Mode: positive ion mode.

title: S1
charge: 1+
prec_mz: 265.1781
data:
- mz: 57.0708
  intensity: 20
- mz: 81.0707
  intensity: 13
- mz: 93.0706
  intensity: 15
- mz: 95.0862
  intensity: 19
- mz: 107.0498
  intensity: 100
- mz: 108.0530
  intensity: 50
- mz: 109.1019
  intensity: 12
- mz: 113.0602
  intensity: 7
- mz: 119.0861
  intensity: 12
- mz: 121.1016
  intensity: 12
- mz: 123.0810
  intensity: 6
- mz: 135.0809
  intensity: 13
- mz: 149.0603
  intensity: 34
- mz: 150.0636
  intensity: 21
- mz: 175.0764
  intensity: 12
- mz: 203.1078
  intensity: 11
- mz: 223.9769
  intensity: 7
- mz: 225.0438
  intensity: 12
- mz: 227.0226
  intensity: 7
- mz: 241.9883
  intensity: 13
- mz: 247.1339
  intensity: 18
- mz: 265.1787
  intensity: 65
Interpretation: Composition C14H26NaO3+; not identified further. Another ion of the same compound would help confirm this. (p = 0.98). Eluted at 1107 s.
Assigned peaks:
265.1787 = C14H26NaO3+ precursor
135.0809 = C9H11O+
123.0810 = C8H11O+
121.1016 = C9H13+
119.0861 = C9H11+
113.0602 = C6H9O2+
109.1019 = C8H13+
107.0498 = C7H7O+
95.0862 = C7H11+
93.0706 = C7H9+
81.0707 = C6H9+
57.0708 = C4H9+

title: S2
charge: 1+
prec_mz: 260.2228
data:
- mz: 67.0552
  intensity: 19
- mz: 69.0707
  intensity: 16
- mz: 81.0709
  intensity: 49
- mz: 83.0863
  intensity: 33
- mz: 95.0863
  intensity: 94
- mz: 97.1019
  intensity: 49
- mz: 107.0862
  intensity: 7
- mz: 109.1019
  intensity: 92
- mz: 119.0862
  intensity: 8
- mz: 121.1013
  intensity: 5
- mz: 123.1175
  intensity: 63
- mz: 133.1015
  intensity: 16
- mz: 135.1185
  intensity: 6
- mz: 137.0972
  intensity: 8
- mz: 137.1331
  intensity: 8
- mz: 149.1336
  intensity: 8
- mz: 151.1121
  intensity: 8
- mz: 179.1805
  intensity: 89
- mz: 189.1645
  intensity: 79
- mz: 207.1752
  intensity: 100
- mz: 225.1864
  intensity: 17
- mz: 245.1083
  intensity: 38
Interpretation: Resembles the [M+NH4]+ spectrum of Nephrosteranic acid (CCCCCCCCCCCC1OC(=O)C(C)C1C(=O)O, m/z 316.2482); the precursor differs by -C3H4O. Ion C14H30NO3+, neutral C14H26O3. The formula is firmer than the structure. Eluted at 1106 s.
Assigned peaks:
225.1864 = C14H25O2+ (loss of H2O + NH3)
207.1752 = C14H23O+ (loss of 2 H2O + NH3)
189.1645 = C14H21+ (loss of H9NO3)
179.1805 = C13H23+ (loss of CH7NO3)
137.1331 = C10H17+
137.0972 = C9H13O+
135.1185 = C10H15+
133.1015 = C10H13+
123.1175 = C9H15+
121.1013 = C9H13+
119.0862 = C9H11+
109.1019 = C8H13+
107.0862 = C8H11+
97.1019 = C7H13+
95.0863 = C7H11+
83.0863 = C6H11+
81.0709 = C6H9+
69.0707 = C5H9+
67.0552 = C5H7+

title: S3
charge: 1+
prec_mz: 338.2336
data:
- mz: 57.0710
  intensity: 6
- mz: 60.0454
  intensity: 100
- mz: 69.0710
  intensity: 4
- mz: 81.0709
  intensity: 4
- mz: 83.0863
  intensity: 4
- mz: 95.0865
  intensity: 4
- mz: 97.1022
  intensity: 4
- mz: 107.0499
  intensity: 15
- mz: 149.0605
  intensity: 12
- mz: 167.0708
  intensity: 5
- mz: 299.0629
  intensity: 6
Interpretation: Composition C19H32NO4+; not identified further. (p = 0.98). Eluted at 1108 s.
Assigned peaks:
167.0708 = C9H11O3+
149.0605 = C9H9O2+
107.0499 = C7H7O+
97.1022 = C7H13+
95.0865 = C7H11+
83.0863 = C6H11+
60.0454 = C2H6NO+
57.0710 = C4H9+

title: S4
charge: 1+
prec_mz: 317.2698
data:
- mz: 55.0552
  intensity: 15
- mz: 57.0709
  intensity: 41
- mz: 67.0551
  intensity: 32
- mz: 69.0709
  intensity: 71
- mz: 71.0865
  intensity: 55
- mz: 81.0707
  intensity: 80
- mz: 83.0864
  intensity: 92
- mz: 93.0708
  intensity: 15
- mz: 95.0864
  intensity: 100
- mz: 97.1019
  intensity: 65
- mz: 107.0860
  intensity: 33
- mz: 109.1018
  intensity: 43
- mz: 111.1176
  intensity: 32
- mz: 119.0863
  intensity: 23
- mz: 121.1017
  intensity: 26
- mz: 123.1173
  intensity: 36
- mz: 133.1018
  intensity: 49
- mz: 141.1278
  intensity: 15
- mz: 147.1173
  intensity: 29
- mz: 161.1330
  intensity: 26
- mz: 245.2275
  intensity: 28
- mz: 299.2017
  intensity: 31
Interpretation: C18H36O4, [M+H]+: 9,10-Dihydroxystearic acid or an isomer (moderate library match). C(CCCC(=O)O)CCCC(O)C(O)CCCCCCCC The spectrum does not place double bonds or branches. Compound class: Lipids and lipid-like molecules > Fatty Acyls. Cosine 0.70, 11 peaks. Eluted at 1114 s.
Assigned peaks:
109.1018 = C8H13+
97.1019 = C7H13+
95.0864 = C7H11+
83.0864 = C6H11+
81.0707 = C6H9+
71.0865 = C5H11+
69.0709 = C5H9+
67.0551 = C5H7+
57.0709 = C4H9+
55.0552 = C4H7+

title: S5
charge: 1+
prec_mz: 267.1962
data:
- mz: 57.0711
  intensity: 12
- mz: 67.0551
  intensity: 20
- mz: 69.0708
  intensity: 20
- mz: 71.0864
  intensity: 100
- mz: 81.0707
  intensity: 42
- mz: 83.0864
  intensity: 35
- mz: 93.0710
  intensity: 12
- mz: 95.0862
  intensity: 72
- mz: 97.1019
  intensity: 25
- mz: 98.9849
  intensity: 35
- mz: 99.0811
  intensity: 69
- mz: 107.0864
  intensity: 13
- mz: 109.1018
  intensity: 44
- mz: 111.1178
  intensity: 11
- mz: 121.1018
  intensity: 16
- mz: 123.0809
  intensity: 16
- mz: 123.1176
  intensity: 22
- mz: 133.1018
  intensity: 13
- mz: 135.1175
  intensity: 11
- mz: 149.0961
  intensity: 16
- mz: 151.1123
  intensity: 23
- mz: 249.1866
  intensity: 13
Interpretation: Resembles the [M+H]+ spectrum of FA 18:2;O (m/z 297.2424); the precursor differs by -C2H6. That gives C16H26O3 ([M+H]+). The scaffold is a hypothesis. Eluted at 1102 s.
Assigned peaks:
249.1866 = C16H25O2+ (loss of H2O)
151.1123 = C10H15O+
135.1175 = C10H15+
133.1018 = C10H13+
123.1176 = C9H15+
123.0809 = C8H11O+
121.1018 = C9H13+
109.1018 = C8H13+
107.0864 = C8H11+
99.0811 = C6H11O+
97.1019 = C7H13+
95.0862 = C7H11+
93.0710 = C7H9+
83.0864 = C6H11+
81.0707 = C6H9+
71.0864 = C5H11+
69.0708 = C5H9+
67.0551 = C5H7+
57.0711 = C4H9+

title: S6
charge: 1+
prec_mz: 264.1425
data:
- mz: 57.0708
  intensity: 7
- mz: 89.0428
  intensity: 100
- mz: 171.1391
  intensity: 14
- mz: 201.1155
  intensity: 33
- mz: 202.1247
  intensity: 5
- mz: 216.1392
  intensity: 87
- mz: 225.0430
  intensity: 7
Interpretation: Best ion formula, uncertain: C15H22NOS+. (p = 0.68). Eluted at 1123 s.
Assigned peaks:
216.1392 = C14H18NO+ (loss of CH4S)
202.1247 = C13H16NO+ (loss of C2H6S)
201.1155 = C13H15NO+•
89.0428 = C4H9S+
57.0708 = C4H9+

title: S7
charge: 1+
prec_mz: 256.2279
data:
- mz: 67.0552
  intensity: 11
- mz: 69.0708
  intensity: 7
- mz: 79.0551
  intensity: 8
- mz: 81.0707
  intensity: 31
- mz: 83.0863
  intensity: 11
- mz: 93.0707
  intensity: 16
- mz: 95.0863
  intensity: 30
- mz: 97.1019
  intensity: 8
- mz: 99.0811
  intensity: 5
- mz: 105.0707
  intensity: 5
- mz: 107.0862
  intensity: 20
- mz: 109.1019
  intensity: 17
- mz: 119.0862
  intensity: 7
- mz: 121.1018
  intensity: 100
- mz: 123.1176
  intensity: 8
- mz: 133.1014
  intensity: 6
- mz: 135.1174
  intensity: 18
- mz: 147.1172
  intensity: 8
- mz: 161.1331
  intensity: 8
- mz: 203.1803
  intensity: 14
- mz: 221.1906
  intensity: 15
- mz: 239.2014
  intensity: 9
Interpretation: Composition C15H30NO2+; not identified further. (p = 1.00). Eluted at 1108 s.
Assigned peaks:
239.2014 = C15H27O2+ (loss of NH3)
221.1906 = C15H25O+ (loss of H2O + NH3)
203.1803 = C15H23+ (loss of 2 H2O + NH3)
161.1331 = C12H17+ (loss of C3H13NO2)
135.1174 = C10H15+
133.1014 = C10H13+
123.1176 = C9H15+
121.1018 = C9H13+
119.0862 = C9H11+
109.1019 = C8H13+
107.0862 = C8H11+
105.0707 = C8H9+
99.0811 = C6H11O+
97.1019 = C7H13+
95.0863 = C7H11+
93.0707 = C7H9+
83.0863 = C6H11+
81.0707 = C6H9+
79.0551 = C6H7+
69.0708 = C5H9+
67.0552 = C5H7+

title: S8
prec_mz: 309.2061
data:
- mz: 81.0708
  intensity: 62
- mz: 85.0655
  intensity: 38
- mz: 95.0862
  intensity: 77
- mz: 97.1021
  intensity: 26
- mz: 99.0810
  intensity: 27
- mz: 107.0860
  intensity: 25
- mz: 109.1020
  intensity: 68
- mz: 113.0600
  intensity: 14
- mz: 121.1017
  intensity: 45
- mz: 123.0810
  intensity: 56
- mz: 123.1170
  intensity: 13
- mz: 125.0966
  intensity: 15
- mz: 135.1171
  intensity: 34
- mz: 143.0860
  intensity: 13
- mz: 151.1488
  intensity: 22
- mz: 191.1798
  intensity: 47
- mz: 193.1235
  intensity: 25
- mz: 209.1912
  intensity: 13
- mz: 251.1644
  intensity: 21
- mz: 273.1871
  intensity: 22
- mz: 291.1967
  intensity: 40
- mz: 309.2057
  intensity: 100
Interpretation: No annotation. Eluted at 1112 s.

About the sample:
Source: Mus musculus
Acquired on: Q-Exactive
Study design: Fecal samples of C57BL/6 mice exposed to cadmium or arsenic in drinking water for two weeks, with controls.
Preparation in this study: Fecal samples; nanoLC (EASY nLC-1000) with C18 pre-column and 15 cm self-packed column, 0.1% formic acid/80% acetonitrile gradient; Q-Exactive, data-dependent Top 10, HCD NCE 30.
Sample metadata: time: 2 weeks exposure; strain: C57BL/6; method: nanoLC Q-Exactive positive DDA; medium: drinking water; material: feces
Title: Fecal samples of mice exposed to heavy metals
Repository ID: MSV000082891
